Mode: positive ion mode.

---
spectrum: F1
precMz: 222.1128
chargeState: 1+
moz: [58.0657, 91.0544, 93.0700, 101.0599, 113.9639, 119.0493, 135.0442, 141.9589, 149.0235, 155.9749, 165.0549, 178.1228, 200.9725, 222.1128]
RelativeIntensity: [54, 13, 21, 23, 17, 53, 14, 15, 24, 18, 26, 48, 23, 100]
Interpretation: The ion is C12H16NO3+. Retention time: 8.9 min.

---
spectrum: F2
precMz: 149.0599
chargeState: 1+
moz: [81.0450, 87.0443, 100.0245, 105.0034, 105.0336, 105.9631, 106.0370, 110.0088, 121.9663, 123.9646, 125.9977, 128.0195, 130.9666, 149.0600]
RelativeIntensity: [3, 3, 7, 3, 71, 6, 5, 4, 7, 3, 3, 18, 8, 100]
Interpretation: C9H9O2+; most likely C9H8O2 as [M+H]+. No structure assigned. Retention time: 9.1 min.
Possible structures for C9H8O2 [M+H]+ (probability): Cinnamic acid, O=C(O)C=Cc1ccccc1 0.17; Vinyl benzoate, C=COC(=O)c1ccccc1 0.17; something else 0.66

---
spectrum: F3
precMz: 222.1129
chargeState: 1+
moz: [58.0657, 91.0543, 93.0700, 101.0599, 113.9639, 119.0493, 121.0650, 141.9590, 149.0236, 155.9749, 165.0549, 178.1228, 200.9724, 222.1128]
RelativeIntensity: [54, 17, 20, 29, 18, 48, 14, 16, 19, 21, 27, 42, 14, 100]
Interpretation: The ion is C12H16NO3+. Retention time: 9.1 min.

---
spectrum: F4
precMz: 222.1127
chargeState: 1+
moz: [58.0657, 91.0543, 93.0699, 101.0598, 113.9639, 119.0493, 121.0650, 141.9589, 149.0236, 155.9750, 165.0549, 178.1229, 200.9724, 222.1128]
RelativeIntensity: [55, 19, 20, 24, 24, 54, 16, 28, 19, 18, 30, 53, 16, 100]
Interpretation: The ion is C12H16NO3+. Retention time: 9.3 min.

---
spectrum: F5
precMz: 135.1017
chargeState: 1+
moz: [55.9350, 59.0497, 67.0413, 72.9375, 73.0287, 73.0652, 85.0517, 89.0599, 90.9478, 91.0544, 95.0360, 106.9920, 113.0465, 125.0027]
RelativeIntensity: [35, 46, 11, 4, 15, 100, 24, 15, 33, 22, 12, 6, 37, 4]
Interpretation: C6H15O3+; most likely C6H14O3 as [M+H]+. No structure assigned. Retention time: 9.3 min.

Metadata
MS platform: Q Exactive
Preparation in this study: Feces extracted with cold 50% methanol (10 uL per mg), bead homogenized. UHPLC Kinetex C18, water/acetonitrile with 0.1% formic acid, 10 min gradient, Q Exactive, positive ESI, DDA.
Method: C18 positive mode DDA Q Exactive
Run type: pooled QC
Data set: Maternal Infant Mouse Antibiotics
Accession: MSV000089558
